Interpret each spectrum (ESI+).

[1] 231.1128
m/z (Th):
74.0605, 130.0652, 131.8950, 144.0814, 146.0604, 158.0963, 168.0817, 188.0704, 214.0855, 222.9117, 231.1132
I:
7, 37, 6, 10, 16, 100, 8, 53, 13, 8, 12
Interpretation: Level 2: Tetrahydroharman-3-carboxylic acid | C13H14N2O2 | [M+H]+ | CC1NC(C(=O)O)Cc2c1[nH]c1ccccc21 A positional isomer or stereoisomer could give the same spectrum. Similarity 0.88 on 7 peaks. tR 1.9 min.
Peak assignments: m/z 130.0652 C9H8N+ indolylmethyl (quinolinium); m/z 144.0814 C10H10N+ loss of C3H5NO2; m/z 146.0604 C9H8NO+ loss of C4H7NO; m/z 158.0963 C11H12N+ loss of C2H3NO2; m/z 168.0817 C12H10N+ loss of CH5NO2; m/z 188.0704 C11H10NO2+ loss of C2H5N; m/z 214.0855 C13H12NO2+ loss of NH3; m/z 231.1132 C13H15N2O2+ (precursor)

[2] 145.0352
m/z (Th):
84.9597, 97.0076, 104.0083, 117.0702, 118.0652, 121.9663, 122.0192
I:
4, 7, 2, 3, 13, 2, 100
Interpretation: No annotation. tR 2.0 min.

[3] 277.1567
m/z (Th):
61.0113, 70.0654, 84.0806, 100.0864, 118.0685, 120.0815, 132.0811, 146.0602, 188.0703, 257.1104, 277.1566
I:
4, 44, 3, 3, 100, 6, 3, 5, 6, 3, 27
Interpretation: C12H25N2O3S+; most likely C12H24N2O3S as [M+H]+. No structure assigned. tR 2.1 min.
Peak assignments: m/z 70.0654 C4H8N+; m/z 118.0685 C5H12NS+; m/z 120.0815 C8H10N+; m/z 146.0602 C9H8NO+; m/z 277.1566 C12H25N2O3S+ (precursor)

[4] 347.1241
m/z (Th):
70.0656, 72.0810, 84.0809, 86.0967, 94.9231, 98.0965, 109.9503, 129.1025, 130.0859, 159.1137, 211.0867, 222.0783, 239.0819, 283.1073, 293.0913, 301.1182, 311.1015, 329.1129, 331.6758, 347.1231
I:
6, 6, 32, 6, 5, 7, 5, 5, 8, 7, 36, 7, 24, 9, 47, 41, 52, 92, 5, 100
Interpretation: C17H19N2O6+; most likely C17H18N2O6 as [M+H]+. No structure assigned. Class: Harmala alkaloids. tR 2.2 min.
Peak assignments: m/z 70.0656 C4H8N+; m/z 72.0810 C4H10N+; m/z 84.0809 C5H10N+; m/z 86.0967 C5H12N+; m/z 98.0965 C6H12N+; m/z 129.1025 C6H13N2O+; m/z 130.0859 C6H12NO2+; m/z 211.0867 C13H11N2O+; m/z 239.0819 C14H11N2O2+; m/z 283.1073 C16H15N2O3+ loss of CH2O2 + H2O; m/z 293.0913 C17H13N2O3+ loss of 3 H2O; m/z 301.1182 C16H17N2O4+ loss of CH2O2; m/z 311.1015 C17H15N2O4+ loss of 2 H2O; m/z 329.1129 C17H17N2O5+ loss of H2O; m/z 347.1231 C17H19N2O6+ (precursor)
Ranked candidates for C17H18N2O6 [M+H]+: 0.13 O=C(O)c1cc2c([nH]c3ccccc32)c(C(O)CC(O)C(O)CO)n1 (in silico); 0.04 O=C(O)C(O)CC(O)C(O)C(O)c1nccc2c1[nH]c1ccccc12 (in silico); 0.83 not listed

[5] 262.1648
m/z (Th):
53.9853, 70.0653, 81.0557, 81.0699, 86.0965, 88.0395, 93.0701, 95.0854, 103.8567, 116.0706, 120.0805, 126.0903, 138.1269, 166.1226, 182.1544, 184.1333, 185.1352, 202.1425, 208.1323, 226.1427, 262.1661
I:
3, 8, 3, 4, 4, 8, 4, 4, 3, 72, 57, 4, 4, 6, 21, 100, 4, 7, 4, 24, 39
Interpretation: C12H24NO5+; most likely C12H23NO5 as [M+H]+. No structure assigned. tR 2.2 min.
Peak assignments: m/z 70.0653 C4H8N+; m/z 86.0965 C5H12N+; m/z 88.0395 C3H6NO2+; m/z 93.0701 C7H9+; m/z 95.0854 C7H11+; m/z 116.0706 C5H10NO2+; m/z 120.0805 C8H10N+; m/z 166.1226 C10H16NO+ loss of C2H8O4; m/z 182.1544 C11H20NO+ loss of CH4O4; m/z 184.1333 C10H18NO2+ loss of C2H6O3; m/z 208.1323 C12H18NO2+ loss of 3 H2O; m/z 262.1661 C12H24NO5+ (precursor)

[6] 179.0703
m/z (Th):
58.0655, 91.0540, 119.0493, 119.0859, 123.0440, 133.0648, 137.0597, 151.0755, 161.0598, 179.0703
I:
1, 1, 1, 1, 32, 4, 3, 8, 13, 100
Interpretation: C10H11O3+; most likely C10H10O3 as [M+H]+. No structure assigned. tR 2.2 min.
Peak assignments: m/z 119.0493 C8H7O+ loss of C2H4O2; m/z 123.0440 C7H7O2+ loss of C3H4O; m/z 133.0648 C9H9O+ loss of CH2O2; m/z 137.0597 C8H9O2+ loss of C2H2O; m/z 151.0755 C9H11O2+ loss of CO; m/z 161.0598 C10H9O2+ loss of H2O; m/z 179.0703 C10H11O3+ (precursor)
Ranked candidates for C10H10O3 [M+H]+: 0.18 5,6-dihydroxy-2-methyl-2,3-dihydroinden-1-one, CC1Cc2cc(O)c(O)cc2C1=O; 0.04 3-(3,4-dihydroxyphenyl)-2-methylprop-2-enal, CC(C=O)=Cc1ccc(O)c(O)c1; 0.03 6,7-dihydroxy-3,4-dihydro-2H-naphthalen-1-one, O=C1CCCc2cc(O)c(O)cc21; 0.75 not listed

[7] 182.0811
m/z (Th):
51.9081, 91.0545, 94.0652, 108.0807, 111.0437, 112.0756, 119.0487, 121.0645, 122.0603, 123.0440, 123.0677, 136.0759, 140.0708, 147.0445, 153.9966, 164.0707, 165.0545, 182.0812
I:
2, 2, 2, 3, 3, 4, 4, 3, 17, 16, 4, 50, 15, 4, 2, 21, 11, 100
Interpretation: C9H12NO3+; most likely C9H11NO3 as [M+H]+. No structure assigned. tR 2.2 min.
Peak assignments: m/z 91.0545 C7H7+ loss of C2H5NO3; m/z 94.0652 C6H8N+ loss of C3H4O3; m/z 108.0807 C7H10N+ loss of C2H2O3; m/z 111.0437 C6H7O2+ loss of C3H5NO; m/z 112.0756 C6H10NO+ loss of C3H2O2; m/z 119.0487 C8H7O+ loss of CH5NO2; m/z 121.0645 C8H9O+ loss of CH3NO2; m/z 122.0603 C7H8NO+ loss of C2H4O2; m/z 123.0440 C7H7O2+ loss of C2H5NO; m/z 136.0759 C8H10NO+ loss of CH2O2; m/z 140.0708 C7H10NO2+ loss of C2H2O; m/z 147.0445 C9H7O2+ loss of H2O + NH3; m/z 164.0707 C9H10NO2+ loss of H2O; m/z 165.0545 C9H9O3+ loss of NH3; m/z 182.0812 C9H12NO3+ (precursor)

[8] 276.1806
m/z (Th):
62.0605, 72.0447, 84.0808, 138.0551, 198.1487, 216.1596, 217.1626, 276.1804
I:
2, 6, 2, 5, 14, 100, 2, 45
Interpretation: C13H26NO5+; most likely C13H25NO5 as [M+H]+. No structure assigned. tR 2.2 min.
Peak assignments: m/z 72.0447 C3H6NO+; m/z 138.0551 C7H8NO2+; m/z 198.1487 C11H20NO2+ loss of C2H6O3; m/z 216.1596 C11H22NO3+ loss of C2H4O2; m/z 276.1804 C13H26NO5+ (precursor)

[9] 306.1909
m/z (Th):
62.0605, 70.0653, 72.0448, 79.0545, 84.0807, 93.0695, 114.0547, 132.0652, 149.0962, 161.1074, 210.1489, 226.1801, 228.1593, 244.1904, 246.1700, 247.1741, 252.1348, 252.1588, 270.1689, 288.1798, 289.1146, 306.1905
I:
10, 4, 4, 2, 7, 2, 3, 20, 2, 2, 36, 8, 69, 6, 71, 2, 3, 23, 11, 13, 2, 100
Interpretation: C14H28NO6+; most likely C14H27NO6 as [M+H]+. No structure assigned. tR 2.3 min.
Peak assignments: m/z 62.0605 C2H8NO+; m/z 70.0653 C4H8N+; m/z 72.0448 C3H6NO+; m/z 84.0807 C5H10N+; m/z 114.0547 C5H8NO2+; m/z 132.0652 C5H10NO3+; m/z 210.1489 C12H20NO2+ loss of C2H8O4; m/z 226.1801 C13H24NO2+ loss of CH4O4; m/z 228.1593 C12H22NO3+ loss of C2H6O3; m/z 244.1904 C13H26NO3+ loss of CH2O3; m/z 246.1700 C12H24NO4+ loss of C2H4O2; m/z 252.1588 C14H22NO3+ loss of 3 H2O; m/z 270.1689 C14H24NO4+ loss of 2 H2O; m/z 288.1798 C14H26NO5+ loss of H2O; m/z 306.1905 C14H28NO6+ (precursor)

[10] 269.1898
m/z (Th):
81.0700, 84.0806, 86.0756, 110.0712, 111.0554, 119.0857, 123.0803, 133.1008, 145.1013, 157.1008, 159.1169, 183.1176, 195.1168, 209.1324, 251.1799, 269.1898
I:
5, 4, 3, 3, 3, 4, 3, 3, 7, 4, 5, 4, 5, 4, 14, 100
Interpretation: Level 4: C19H25O+. tR 2.3 min.
Peak assignments: m/z 81.0700 C6H9+; m/z 119.0857 C9H11+; m/z 123.0803 C8H11O+; m/z 133.1008 C10H13+; m/z 145.1013 C11H13+; m/z 157.1008 C12H13+; m/z 159.1169 C12H15+; m/z 183.1176 C14H15+ loss of C5H10O; m/z 195.1168 C15H15+ loss of C4H10O; m/z 209.1324 C16H17+ loss of C3H8O; m/z 251.1799 C19H23+ loss of H2O; m/z 269.1898 C19H25O+ (precursor)

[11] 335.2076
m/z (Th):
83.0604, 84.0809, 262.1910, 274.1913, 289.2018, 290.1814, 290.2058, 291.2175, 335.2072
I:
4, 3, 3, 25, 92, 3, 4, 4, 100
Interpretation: Formula C17H26N4O3 ([M+H]+), rings plus double bonds: 7. No structure assigned. tR 2.3 min.
Peak assignments: m/z 274.1913 C16H24N3O+ loss of CH3NO2; m/z 289.2018 C16H25N4O+ loss of CH2O2; m/z 291.2175 C16H27N4O+ loss of CO2; m/z 335.2072 C17H27N4O3+ (precursor)

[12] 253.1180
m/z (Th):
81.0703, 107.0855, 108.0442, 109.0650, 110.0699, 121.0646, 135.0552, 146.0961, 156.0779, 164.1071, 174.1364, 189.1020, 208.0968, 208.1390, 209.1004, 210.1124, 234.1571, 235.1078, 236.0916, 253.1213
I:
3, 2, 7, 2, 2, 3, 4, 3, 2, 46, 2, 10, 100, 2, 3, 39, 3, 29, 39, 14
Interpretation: C12H17N2O4+; most likely C12H16N2O4 as [M+H]+. No structure assigned. tR 2.3 min.
Peak assignments: m/z 108.0442 C6H6NO+; m/z 164.1071 C10H14NO+ loss of C2H3NO3; m/z 189.1020 C11H13N2O+ loss of CH2O2 + H2O; m/z 208.0968 C11H14NO3+ loss of CH3NO; m/z 210.1124 C11H16NO3+ loss of HNCO; m/z 235.1078 C12H15N2O3+ loss of H2O; m/z 236.0916 C12H14NO4+ loss of NH3; m/z 253.1213 C12H17N2O4+ (precursor)

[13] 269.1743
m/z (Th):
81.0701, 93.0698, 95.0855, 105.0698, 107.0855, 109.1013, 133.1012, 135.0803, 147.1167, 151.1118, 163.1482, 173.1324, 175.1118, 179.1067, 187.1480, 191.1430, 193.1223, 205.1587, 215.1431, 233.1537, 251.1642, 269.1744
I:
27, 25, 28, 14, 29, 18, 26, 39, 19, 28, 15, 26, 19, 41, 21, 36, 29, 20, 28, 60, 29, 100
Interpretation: C15H25O4+; most likely C15H24O4 as [M+H]+. No structure assigned. tR 2.4 min.
Peak assignments: m/z 81.0701 C6H9+; m/z 93.0698 C7H9+; m/z 95.0855 C7H11+; m/z 105.0698 C8H9+; m/z 107.0855 C8H11+; m/z 109.1013 C8H13+; m/z 133.1012 C10H13+; m/z 135.0803 C9H11O+; m/z 147.1167 C11H15+; m/z 151.1118 C10H15O+; m/z 163.1482 C12H19+; m/z 173.1324 C13H17+ loss of C2H8O4; m/z 175.1118 C12H15O+ loss of C3H10O3; m/z 179.1067 C11H15O2+ loss of C4H10O2; m/z 187.1480 C14H19+ loss of CH6O4; m/z 191.1430 C13H19O+ loss of C2H6O3; m/z 193.1223 C12H17O2+ loss of C3H8O2; m/z 205.1587 C14H21O+ loss of CH2O2 + H2O; m/z 215.1431 C15H19O+ loss of 3 H2O; m/z 233.1537 C15H21O2+ loss of 2 H2O; m/z 251.1642 C15H23O3+ loss of H2O; m/z 269.1744 C15H25O4+ (precursor)
Ranked candidates for C15H24O4 [M+H]+: 0.10 Deoxydihydro-artemisinin, CC1CCC2C(C)C(O)OC3OC4(C)CCC1C32O4; 0.03 CC1CCC2C(C)COC3OC4(C)CCC1C32OO4; 0.87 not listed

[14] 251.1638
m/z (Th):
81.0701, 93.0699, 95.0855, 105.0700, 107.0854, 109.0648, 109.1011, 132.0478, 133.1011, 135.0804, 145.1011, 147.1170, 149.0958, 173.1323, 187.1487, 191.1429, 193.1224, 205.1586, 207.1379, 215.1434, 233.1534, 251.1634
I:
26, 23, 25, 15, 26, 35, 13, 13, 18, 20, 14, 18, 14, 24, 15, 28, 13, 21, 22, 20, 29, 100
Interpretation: The ion is C15H23O3+. tR 2.4 min.
Peak assignments: m/z 81.0701 C6H9+; m/z 93.0699 C7H9+; m/z 95.0855 C7H11+; m/z 105.0700 C8H9+; m/z 107.0854 C8H11+; m/z 109.0648 C7H9O+; m/z 109.1011 C8H13+; m/z 133.1011 C10H13+; m/z 135.0804 C9H11O+; m/z 145.1011 C11H13+; m/z 147.1170 C11H15+; m/z 149.0958 C10H13O+; m/z 173.1323 C13H17+ loss of C2H6O3; m/z 187.1487 C14H19+ loss of CH2O2 + H2O; m/z 191.1429 C13H19O+ loss of C2H4O2; m/z 193.1224 C12H17O2+ loss of C3H6O; m/z 205.1586 C14H21O+ loss of CH2O2; m/z 207.1379 C13H19O2+ loss of C2H4O; m/z 215.1434 C15H19O+ loss of 2 H2O; m/z 233.1534 C15H21O2+ loss of H2O; m/z 251.1634 C15H23O3+ (precursor)

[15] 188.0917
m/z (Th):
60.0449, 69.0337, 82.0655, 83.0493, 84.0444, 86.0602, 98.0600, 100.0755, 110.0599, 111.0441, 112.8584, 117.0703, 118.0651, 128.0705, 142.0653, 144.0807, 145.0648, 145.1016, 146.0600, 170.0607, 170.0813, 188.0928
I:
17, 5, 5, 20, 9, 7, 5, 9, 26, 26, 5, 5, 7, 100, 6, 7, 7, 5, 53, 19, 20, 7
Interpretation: The ion is C8H14NO4+. tR 2.4 min.
Peak assignments: m/z 60.0449 C2H6NO+; m/z 69.0337 C4H5O+; m/z 82.0655 C5H8N+; m/z 83.0493 C5H7O+; m/z 84.0444 C4H6NO+; m/z 86.0602 C4H8NO+; m/z 98.0600 C5H8NO+ loss of C3H6O3; m/z 100.0755 C5H10NO+ loss of C3H4O3; m/z 110.0599 C6H8NO+ loss of C2H6O3; m/z 111.0441 C6H7O2+ loss of C2H7NO2; m/z 128.0705 C6H10NO2+ loss of C2H4O2; m/z 170.0813 C8H12NO3+ loss of H2O; m/z 188.0928 C8H14NO4+ (precursor)

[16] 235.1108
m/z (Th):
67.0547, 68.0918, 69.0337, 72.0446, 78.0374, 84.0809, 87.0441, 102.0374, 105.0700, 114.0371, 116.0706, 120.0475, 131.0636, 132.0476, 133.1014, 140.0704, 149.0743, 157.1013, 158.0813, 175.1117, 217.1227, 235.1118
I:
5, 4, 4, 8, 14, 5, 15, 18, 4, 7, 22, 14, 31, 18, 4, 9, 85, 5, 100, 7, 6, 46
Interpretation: C9H19N2O3S+; most likely C9H18N2O3S as [M+H]+. No structure assigned. tR 2.4 min.
Peak assignments: m/z 67.0547 C5H7+; m/z 72.0446 C3H6NO+; m/z 78.0374 C2H8NS+; m/z 84.0809 C5H10N+; m/z 87.0441 C4H7O2+; m/z 102.0374 C4H8NS+; m/z 114.0371 C5H8NS+; m/z 116.0706 C5H10NO2+; m/z 120.0475 C4H10NOS+; m/z 131.0636 C5H11N2S+; m/z 132.0476 C5H10NOS+; m/z 140.0704 C7H10NO2+ loss of C2H9NOS; m/z 149.0743 C5H13N2OS+ loss of C4H6O2; m/z 158.0813 C7H12NO3+ loss of C2H7NS; m/z 235.1118 C9H19N2O3S+ (precursor)
Ranked candidates for C9H18N2O3S [M+H]+: 0.13 CC(O)CC(=O)NCCC(=O)NCCS (in silico); 0.87 not listed

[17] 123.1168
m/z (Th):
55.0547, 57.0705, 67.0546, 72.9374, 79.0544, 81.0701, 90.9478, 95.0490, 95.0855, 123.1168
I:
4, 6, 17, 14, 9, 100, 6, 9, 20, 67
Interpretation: The ion is C9H15+. tR 2.5 min.
Peak assignments: m/z 57.0705 C4H9+ loss of C5H6; m/z 67.0546 C5H7+ loss of C4H8; m/z 79.0544 C6H7+ loss of C3H8; m/z 81.0701 C6H9+ loss of C3H6; m/z 95.0855 C7H11+ loss of C2H4; m/z 123.1168 C9H15+ (precursor)

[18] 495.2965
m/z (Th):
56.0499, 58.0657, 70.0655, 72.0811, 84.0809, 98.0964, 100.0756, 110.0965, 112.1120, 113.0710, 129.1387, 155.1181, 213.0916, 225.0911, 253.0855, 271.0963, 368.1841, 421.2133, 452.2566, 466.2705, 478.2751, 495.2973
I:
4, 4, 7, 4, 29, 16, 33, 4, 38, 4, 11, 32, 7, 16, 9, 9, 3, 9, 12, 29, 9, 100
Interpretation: C28H39N4O4+; most likely C28H38N4O4 as [M+H]+. No structure assigned. tR 2.5 min.
Peak assignments: m/z 56.0499 C3H6N+; m/z 58.0657 C3H8N+; m/z 70.0655 C4H8N+; m/z 72.0811 C4H10N+; m/z 84.0809 C5H10N+; m/z 98.0964 C6H12N+; m/z 100.0756 C5H10NO+; m/z 110.0965 C7H12N+; m/z 112.1120 C7H14N+; m/z 113.0710 C5H9N2O+; m/z 129.1387 C7H17N2+; m/z 155.1181 C8H15N2O+; m/z 213.0916 C14H13O2+; m/z 225.0911 C15H13O2+; m/z 253.0855 C16H13O3+; m/z 271.0963 C16H15O4+; m/z 421.2133 C25H29N2O4+ loss of C3H10N2; m/z 466.2705 C27H36N3O4+ loss of CH3N; m/z 495.2973 C28H39N4O4+ (precursor)
Ranked candidates for C28H38N4O4 [M+H]+: 0.17 O=C1CC2NCCCNCCCCN(CCCN1)C(=O)CCc1ccc(O)c(c1)Oc1ccc2cc1 (in silico); 0.03 O=C1CC2NCCCNCCCCN(CCCN1)C(=O)C(Cc1ccc(O)cc1)c1cc2ccc1O (in silico); 0.80 not listed

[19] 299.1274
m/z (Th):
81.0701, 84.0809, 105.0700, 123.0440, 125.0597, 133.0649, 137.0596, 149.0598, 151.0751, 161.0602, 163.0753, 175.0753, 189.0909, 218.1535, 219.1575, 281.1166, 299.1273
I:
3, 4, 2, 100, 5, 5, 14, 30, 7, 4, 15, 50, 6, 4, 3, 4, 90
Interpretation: The ion is C18H19O4+. tR 2.5 min.
Peak assignments: m/z 123.0440 C7H7O2+; m/z 125.0597 C7H9O2+; m/z 133.0649 C9H9O+; m/z 137.0596 C8H9O2+; m/z 149.0598 C9H9O2+; m/z 151.0751 C9H11O2+; m/z 161.0602 C10H9O2+; m/z 163.0753 C10H11O2+; m/z 175.0753 C11H11O2+; m/z 189.0909 C12H13O2+; m/z 299.1273 C18H19O4+ (precursor)

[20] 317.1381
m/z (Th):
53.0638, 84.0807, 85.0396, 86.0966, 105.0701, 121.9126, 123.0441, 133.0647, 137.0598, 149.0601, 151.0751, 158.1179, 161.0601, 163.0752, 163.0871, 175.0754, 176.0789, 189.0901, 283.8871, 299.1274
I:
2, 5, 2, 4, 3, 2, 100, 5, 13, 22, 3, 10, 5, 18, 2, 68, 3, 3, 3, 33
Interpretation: The ion is C18H21O5+. tR 2.5 min.
Peak assignments: m/z 123.0441 C7H7O2+; m/z 133.0647 C9H9O+; m/z 137.0598 C8H9O2+; m/z 149.0601 C9H9O2+; m/z 161.0601 C10H9O2+; m/z 163.0752 C10H11O2+; m/z 175.0754 C11H11O2+; m/z 299.1274 C18H19O4+ loss of H2O

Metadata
Organism or sample type: Mus musculus
MS platform: Q Exactive
Study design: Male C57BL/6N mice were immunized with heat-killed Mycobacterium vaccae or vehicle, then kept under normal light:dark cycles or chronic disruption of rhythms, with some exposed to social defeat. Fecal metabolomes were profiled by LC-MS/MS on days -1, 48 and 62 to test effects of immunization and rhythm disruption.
This injection: treatment: heat-killed Mycobacterium vaccae immunization (vs vehicle); strain: C57BL/6N; time: day -1; social defeat: SD; setting: chronic disruption of rhythms; latitude and longitude as deposited: 40.10 N, 107.25 W; method: C18 reverse phase, positive mode, Q Exactive; material: feces
Data set: ONR Primary - Stool
